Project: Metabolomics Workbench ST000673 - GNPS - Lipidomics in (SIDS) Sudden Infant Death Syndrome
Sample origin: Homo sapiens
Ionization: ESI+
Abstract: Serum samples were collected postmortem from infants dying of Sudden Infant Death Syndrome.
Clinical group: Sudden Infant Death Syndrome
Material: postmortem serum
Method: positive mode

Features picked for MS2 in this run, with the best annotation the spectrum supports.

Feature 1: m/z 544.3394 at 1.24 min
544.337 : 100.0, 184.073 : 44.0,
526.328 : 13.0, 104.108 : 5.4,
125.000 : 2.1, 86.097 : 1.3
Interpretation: Lipid: LPC 20:4 (C28H50NO7P, [M+H]+). The chain is known only by its carbons and double bonds.
Peak formulas, by exact mass: 544.337: C28H51NO7P+ (precursor); 526.328: C28H49NO6P+; 184.073: C5H15NO4P+; 125.000: C2H6O4P+; 104.108: C5H14NO+

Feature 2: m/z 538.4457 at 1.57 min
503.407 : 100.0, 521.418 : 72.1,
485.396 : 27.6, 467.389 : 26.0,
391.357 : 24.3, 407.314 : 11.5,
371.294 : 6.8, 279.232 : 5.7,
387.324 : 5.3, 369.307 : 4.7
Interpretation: Ion C32H60NO5+, likely [M+NH4]+ of C32H56O5; structure open. Confidence 0.97.
Peak formulas, by exact mass: 521.418: C32H57O5+; 503.407: C32H55O4+; 485.396: C32H53O3+; 467.389: C32H51O2+; 407.314: C25H43O4+; 391.357: C26H47O2+; 279.232: C18H31O2+

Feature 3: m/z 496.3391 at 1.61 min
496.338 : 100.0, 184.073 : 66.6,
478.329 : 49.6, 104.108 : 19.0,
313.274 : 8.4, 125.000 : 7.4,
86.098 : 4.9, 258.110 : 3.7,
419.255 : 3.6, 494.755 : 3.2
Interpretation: Fragments are those of a lysophosphatidylcholine. Mass fits LPC 16:0, C24H50NO7P, as [M+H]+.
Peak formulas, by exact mass: 496.338: C24H51NO7P+ (precursor); 478.329: C24H49NO6P+; 419.255: C21H40O6P+; 313.274: C19H37O3+; 258.110: C8H21NO6P+; 184.073: C5H15NO4P+; 125.000: C2H6O4P+; 104.108: C5H14NO+

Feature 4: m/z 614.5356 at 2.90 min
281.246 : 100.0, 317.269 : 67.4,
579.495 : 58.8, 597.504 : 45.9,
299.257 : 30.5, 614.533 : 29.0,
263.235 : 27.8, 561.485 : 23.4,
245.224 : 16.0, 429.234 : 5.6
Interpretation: Ion C36H72NO6+, likely [M+NH4]+ of C36H68O6; structure open. Confidence 0.90.
Peak formulas, by exact mass: 614.533: C36H72NO6+ (precursor); 579.495: C36H67O5+; 561.485: C36H65O4+; 317.269: C18H37O4+; 299.257: C18H35O3+; 281.246: C18H33O2+; 263.235: C18H31O+

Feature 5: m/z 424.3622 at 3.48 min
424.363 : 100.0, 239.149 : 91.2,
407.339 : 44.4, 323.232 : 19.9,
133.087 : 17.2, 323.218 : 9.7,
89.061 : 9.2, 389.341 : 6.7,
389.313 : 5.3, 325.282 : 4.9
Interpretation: [M+NH4]+ of C22H46O6: Laureth-5, CCCCCCCCCCCCOCCOCCOCCOCCOCCO, or an isomer much like it. Likely class: Organooxygen compounds. Confidence 0.92.
Peak formulas, by exact mass: 424.363: C22H50NO6+ (precursor); 407.339: C22H47O6+; 239.149: C10H23O6+
Chance of each structure for C22H46O6 [M+NH4]+: Laureth-5, CCCCCCCCCCCCOCCOCCOCCOCCOCCO (38%); CCCCCCCCCCC(C)OCCOCCOCCOCCOCCO (4%); other (58%)

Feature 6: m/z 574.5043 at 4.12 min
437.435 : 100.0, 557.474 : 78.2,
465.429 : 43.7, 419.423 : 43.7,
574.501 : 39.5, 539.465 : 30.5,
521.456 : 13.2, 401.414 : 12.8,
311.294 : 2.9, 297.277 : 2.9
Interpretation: Ion C33H68NO6+, likely [M+NH4]+ of C33H64O6; structure open. Likely class: Fatty Acyls. Confidence 0.85.
Peak formulas, by exact mass: 574.501: C33H68NO6+ (precursor); 557.474: C33H65O6+; 539.465: C33H63O5+; 521.456: C33H61O4+; 465.429: C30H57O3+; 437.435: C29H57O2+

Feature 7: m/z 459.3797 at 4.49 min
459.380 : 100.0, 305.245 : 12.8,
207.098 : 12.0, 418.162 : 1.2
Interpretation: Ion C28H52NaO3+, likely [M+Na]+ of C28H52O3; structure open. This ion alone may not settle the call. Confidence 0.91.
Peak formulas, by exact mass: 459.380: C28H52NaO3+ (precursor); 207.098: C10H16NaO3+

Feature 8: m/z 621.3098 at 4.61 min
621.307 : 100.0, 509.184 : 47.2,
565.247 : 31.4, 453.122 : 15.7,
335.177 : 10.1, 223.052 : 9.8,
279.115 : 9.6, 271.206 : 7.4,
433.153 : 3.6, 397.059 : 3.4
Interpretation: Ion C33H51O7P2+, likely [M+H]+ of C33H50O7P2; structure open. Likely class: Benzene and substituted derivatives. Confidence 0.95.
Peak formulas, by exact mass: 621.307: C33H51O7P2+ (precursor); 565.247: C29H43O7P2+; 509.184: C25H35O7P2+; 453.122: C21H27O7P2+; 433.153: C19H31O7P2+; 397.059: C17H19O7P2+; 279.115: C15H20O3P+; 271.206: C19H27O+; 223.052: C11H12O3P+
Chance of each structure for C33H50O7P2 [M+H]+: CC(C)(C)c1ccc(OP2OCC3(CO2)COP(=O)(Oc2ccc(C(C)(C)C)cc2C(C)(C)C)OC3)c(C(C)(C)C)c1 (30%); CC(C)(C)c1ccc(OP2(=O)OCC3(CO2)COP(=O)(c2ccc(C(C)(C)C)cc2C(C)(C)C)OC3)c(C(C)(C)C)c1 (in silico) (4%); other (66%)

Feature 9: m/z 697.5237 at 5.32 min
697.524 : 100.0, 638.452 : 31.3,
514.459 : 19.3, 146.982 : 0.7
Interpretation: Lipid SM 32:1;O2 (C37H75N2O6P, [M+Na]+); chains and positions are not fixed. Confidence 0.96.
Peak formulas, by exact mass: 697.524: C37H75N2NaO6P+ (precursor); 638.452: C34H66NNaO6P+

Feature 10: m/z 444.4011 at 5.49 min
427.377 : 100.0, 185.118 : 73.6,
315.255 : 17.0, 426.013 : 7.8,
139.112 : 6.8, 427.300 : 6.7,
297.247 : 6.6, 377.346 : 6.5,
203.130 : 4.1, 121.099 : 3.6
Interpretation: Ion C26H54NO4+, likely [M+NH4]+ of C26H50O4; structure open. Likely class: Fatty Acyls. Confidence 0.98.
Peak formulas, by exact mass: 427.377: C26H51O4+; 315.255: C18H35O4+; 185.118: C10H17O3+; 139.112: C9H15O+
Chance of each structure for C26H50O4 [M+NH4]+: Dioctyl sebacate, CCCCCCCCOC(=O)CCCCCCCCC(=O)OCCCCCCCC (30%); bis (2ethylhexyl) sebacate, CCCCC(CC)COC(=O)CCCCCCCCC(=O)OCC(CC)CCCC (9%); bis(6-methylheptyl) decanedioate, CC(C)CCCCCOC(=O)CCCCCCCCC(=O)OCCCCCC(C)C (7%); other (54%)

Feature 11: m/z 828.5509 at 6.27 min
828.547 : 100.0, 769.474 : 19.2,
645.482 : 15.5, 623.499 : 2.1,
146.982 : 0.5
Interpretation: Ion C46H80NNaO8P+, likely [M+Na]+ of C46H80NO8P; structure open. Likely class: Glycerophospholipids. Confidence 0.92.
Peak formulas, by exact mass: 828.547: C46H80NNaO8P+ (precursor); 769.474: C43H71NaO8P+

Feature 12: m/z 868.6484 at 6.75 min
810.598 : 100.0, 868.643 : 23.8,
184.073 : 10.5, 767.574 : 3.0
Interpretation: Unknown.

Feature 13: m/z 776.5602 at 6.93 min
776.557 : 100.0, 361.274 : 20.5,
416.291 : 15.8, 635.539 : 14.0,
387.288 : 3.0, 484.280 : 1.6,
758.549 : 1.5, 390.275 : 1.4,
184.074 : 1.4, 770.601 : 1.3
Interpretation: The ion is C45H79NO7P+. Likely class: Glycerophospholipids. Confidence 0.98.
Peak formulas, by exact mass: 776.557: C45H79NO7P+ (precursor); 758.549: C45H77NO6P+; 635.539: C43H71O3+; 484.280: C25H43NO6P+; 416.291: C22H43NO4P+; 390.275: C20H41NO4P+; 387.288: C25H39O3+; 361.274: C23H37O3+; 184.074: C5H15NO4P+

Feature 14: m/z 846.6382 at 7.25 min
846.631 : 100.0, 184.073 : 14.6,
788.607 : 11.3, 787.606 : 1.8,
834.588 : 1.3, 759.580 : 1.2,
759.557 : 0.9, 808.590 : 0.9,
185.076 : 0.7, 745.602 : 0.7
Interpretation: [M+H]+ of PC O-42:7, C50H88NO7P (rule-based lipid annotation).
Peak formulas, by exact mass: 846.631: C50H89NO7P+ (precursor); 788.607: C48H85O6P+•; 787.606: C48H84O6P+; 184.073: C5H15NO4P+

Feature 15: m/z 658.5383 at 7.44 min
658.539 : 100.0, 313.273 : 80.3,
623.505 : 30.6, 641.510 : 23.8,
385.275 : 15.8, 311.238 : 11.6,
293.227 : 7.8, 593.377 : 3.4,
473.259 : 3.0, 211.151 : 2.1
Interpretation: Lipid: DG 16:0_22:6 (C41H68O5, [M+NH4]+).
Peak formulas, by exact mass: 658.539: C41H72NO5+ (precursor); 641.510: C41H69O5+; 623.505: C41H67O4+; 385.275: C25H37O3+; 313.273: C19H37O3+; 311.238: C22H31O+; 293.227: C22H29+

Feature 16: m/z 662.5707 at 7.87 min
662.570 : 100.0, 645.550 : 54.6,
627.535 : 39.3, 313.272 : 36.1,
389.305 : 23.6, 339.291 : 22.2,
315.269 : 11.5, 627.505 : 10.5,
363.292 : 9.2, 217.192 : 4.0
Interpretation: DG 38:4, C41H72O5, [M+NH4]+; diacylglycerol by its class-specific fragments. Sum composition; the individual chains are not resolved.
Peak formulas, by exact mass: 662.570: C41H76NO5+ (precursor); 645.550: C41H73O5+; 627.535: C41H71O4+; 389.305: C25H41O3+; 339.291: C21H39O3+; 315.269: C22H35O+; 313.272: C19H37O3+

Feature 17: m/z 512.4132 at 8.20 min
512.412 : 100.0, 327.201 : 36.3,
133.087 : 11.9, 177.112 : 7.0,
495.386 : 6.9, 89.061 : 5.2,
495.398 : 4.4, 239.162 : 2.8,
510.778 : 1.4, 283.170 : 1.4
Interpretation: Ion C26H58NO8+, likely [M+NH4]+ of C26H54O8; structure open. Likely class: Organooxygen compounds. Confidence 0.97.
Peak formulas, by exact mass: 512.412: C26H58NO8+ (precursor); 495.386: C26H55O8+; 327.201: C14H31O8+; 177.112: C8H17O4+; 133.087: C6H13O3+
Chance of each structure for C26H54O8 [M+NH4]+: Dodecylheptaglycol, CCCCCCCCCCCCOCCOCCOCCOCCOCCOCCOCCO (14%); CCCCCCCCCCC(C)OCCOCCOCCOCCOCCOCCOCCO (in silico) (7%); CCCCCCCC(CCCC)OCCOCCOCCOCCOCCOCCOCCO (6%); other (73%)

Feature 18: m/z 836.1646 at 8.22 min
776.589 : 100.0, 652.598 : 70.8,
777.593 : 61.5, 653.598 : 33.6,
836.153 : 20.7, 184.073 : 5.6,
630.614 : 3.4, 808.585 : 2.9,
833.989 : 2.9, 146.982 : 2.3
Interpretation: Not annotated.

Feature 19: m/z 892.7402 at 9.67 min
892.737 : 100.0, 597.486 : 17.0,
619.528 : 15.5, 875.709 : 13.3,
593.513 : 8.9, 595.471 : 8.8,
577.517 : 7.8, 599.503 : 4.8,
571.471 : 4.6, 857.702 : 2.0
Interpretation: Lipid: TG 54:8 (C57H94O6, [M+NH4]+). Only the total of carbons and double bonds is known.
Peak formulas, by exact mass: 892.737: C57H98NO6+ (precursor); 875.709: C57H95O6+; 857.702: C57H93O5+; 619.528: C39H71O5+; 599.503: C39H67O4+; 597.486: C39H65O4+; 595.471: C39H63O4+; 593.513: C37H69O5+; 577.517: C37H69O4+; 571.471: C37H63O4+
